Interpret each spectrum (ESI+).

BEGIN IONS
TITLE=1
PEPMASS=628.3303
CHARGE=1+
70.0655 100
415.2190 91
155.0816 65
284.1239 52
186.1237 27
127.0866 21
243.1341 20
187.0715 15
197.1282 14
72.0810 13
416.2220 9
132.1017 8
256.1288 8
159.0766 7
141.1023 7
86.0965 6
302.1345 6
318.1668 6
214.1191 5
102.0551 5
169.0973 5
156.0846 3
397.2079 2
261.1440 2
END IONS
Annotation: Likely formula C27H45N7O10 ([M+H]+, ion C27H46N7O10+). Likely class: Carboxylic acids and derivatives. Eluted at 2.6 min.
Assigned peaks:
- 70.0655: C4H8N+
- 72.0810: C4H10N+
- 86.0965: C5H12N+
- 102.0551: C4H8NO2+
- 127.0866: C6H11N2O+
- 132.1017: C6H14NO2+
- 141.1023: C7H13N2O+
- 155.0816: C7H11N2O2+
- 159.0766: C6H11N2O3+
- 169.0973: C8H13N2O2+
- 186.1237: C8H16N3O2+
- 187.0715: C7H11N2O4+
- 197.1282: C10H17N2O2+
- 214.1191: C9H16N3O3+
- 243.1341: C11H19N2O4+
- 256.1288: C11H18N3O4+
- 284.1239: C12H18N3O5+
- 302.1345: C12H20N3O6+
- 415.2190: C18H31N4O7+

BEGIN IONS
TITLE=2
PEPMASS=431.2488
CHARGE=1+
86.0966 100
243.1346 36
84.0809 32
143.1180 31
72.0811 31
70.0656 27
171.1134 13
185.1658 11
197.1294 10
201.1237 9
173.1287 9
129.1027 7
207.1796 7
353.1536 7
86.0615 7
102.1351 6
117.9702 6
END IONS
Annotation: Likely formula C19H34N4O7 ([M+H]+, ion C19H35N4O7+). Eluted at 2.6 min.
Assigned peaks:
- 70.0656: C4H8N+
- 72.0811: C4H10N+
- 84.0809: C5H10N+
- 86.0966: C5H12N+
- 129.1027: C6H13N2O+
- 143.1180: C7H15N2O+
- 171.1134: C8H15N2O2+
- 173.1287: C8H17N2O2+
- 185.1658: C10H21N2O+
- 197.1294: C10H17N2O2+
- 201.1237: C9H17N2O3+
- 243.1346: C11H19N2O4+

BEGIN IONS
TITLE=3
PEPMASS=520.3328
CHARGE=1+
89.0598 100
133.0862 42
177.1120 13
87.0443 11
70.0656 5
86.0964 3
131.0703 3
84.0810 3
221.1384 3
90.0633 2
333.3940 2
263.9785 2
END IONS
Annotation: Ion formula C22H50NO12+; adduct and structure open. Likely class: Organooxygen compounds. Eluted at 2.9 min.
Assigned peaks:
- 87.0443: C4H7O2+
- 89.0598: C4H9O2+
- 133.0862: C6H13O3+
- 177.1120: C8H17O4+

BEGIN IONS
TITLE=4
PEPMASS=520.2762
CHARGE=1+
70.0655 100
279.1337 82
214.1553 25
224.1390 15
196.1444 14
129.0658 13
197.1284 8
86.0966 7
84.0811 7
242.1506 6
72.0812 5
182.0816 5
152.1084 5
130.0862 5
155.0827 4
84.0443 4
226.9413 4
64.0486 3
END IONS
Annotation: Ion formula C25H38N5O7+; adduct and structure open. Eluted at 2.6 min.
Assigned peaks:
- 70.0655: C4H8N+
- 72.0812: C4H10N+
- 84.0811: C5H10N+
- 86.0966: C5H12N+
- 129.0658: C5H9N2O2+
- 130.0862: C6H12NO2+
- 182.0816: C9H12NO3+
- 196.1444: C10H18N3O+
- 197.1284: C10H17N2O2+
- 214.1553: C10H20N3O2+
- 224.1390: C11H18N3O2+
- 242.1506: C11H20N3O3+
- 279.1337: C14H19N2O4+

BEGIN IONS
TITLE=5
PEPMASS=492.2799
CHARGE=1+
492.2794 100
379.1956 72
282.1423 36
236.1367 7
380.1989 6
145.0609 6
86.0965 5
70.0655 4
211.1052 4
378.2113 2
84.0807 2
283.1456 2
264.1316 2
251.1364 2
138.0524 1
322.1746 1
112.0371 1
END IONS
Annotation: Likely formula C22H39N5O6 ([M+Na]+, ion C22H39N5NaO6+). Eluted at 3.0 min.
Assigned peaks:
- 70.0655: C4H8N+
- 86.0965: C5H12N+
- 145.0609: C5H9N2O3+
- 211.1052: C8H16N2NaO3+
- 379.1956: C16H28N4NaO5+
- 492.2794: precursor

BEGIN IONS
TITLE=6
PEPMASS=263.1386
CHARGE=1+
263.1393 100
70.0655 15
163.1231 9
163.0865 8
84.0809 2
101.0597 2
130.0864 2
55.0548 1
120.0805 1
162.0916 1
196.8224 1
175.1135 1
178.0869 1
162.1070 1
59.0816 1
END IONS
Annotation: Tentative composition C14H19N2O3+. Eluted at 2.5 min.
Assigned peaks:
- 55.0548: C4H7+
- 70.0655: C4H8N+
- 84.0809: C5H10N+
- 101.0597: C5H9O2+
- 120.0805: C8H10N+
- 130.0864: C6H12NO2+
- 162.0916: C10H12NO+
- 163.0865: C9H11N2O+
- 163.1231: C10H15N2+
- 178.0869: C10H12NO2+ (C4H7NO lost)
- 263.1393: precursor

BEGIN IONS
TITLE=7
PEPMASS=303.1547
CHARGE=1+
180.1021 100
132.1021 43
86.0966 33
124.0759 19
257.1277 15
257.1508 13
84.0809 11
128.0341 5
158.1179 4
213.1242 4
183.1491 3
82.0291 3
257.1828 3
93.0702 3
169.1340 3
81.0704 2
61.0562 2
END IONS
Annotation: Likely formula C13H22N2O6 ([M+H]+, ion C13H23N2O6+). Likely class: Carboxylic acids and derivatives. Eluted at 2.9 min.
Assigned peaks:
- 84.0809: C5H10N+
- 86.0966: C5H12N+
- 124.0759: C7H10NO+
- 128.0341: C5H6NO3+
- 132.1021: C6H14NO2+
- 180.1021: C10H14NO2+
- 257.1508: C12H21N2O4+ (CH2O2 lost)

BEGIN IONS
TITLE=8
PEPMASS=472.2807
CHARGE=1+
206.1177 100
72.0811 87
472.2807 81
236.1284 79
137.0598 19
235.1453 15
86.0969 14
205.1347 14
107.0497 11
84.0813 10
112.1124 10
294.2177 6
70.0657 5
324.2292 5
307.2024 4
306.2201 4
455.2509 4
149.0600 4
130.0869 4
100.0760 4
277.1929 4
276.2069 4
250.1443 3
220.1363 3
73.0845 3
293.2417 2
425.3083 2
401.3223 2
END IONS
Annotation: Likely formula C26H37N3O5 ([M+H]+, ion C26H38N3O5+). Likely class: Phenols. Eluted at 2.9 min.
Assigned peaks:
- 70.0657: C4H8N+
- 72.0811: C4H10N+
- 84.0813: C5H10N+
- 86.0969: C5H12N+
- 107.0497: C7H7O+
- 112.1124: C7H14N+
- 137.0598: C8H9O2+
- 205.1347: C12H17N2O+
- 206.1177: C12H16NO2+
- 235.1453: C13H19N2O2+
- 236.1284: C13H18NO3+
- 294.2177: C16H28N3O2+
- 307.2024: C17H27N2O3+
- 324.2292: C17H30N3O3+
- 472.2807: precursor
Candidates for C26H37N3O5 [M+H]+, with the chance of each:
- 0.12 COc1cc(CCC(=O)NCCCN(CCCCN)C(=O)CCc2ccc(O)cc2)ccc1O (in silico)
- 0.05 COc1cc(CCC(=O)N(CCCCN)CCCNC(=O)CCc2ccc(O)cc2)ccc1O (in silico)
- 0.83 none of these

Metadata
Sample origin: Rattus norvegicus
Acquired on: Q Exactive
Preparation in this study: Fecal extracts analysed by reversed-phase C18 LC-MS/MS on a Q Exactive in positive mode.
Material: feces
Treatment: control diet
Project: ONR Primary - Rat - fecal
MassIVE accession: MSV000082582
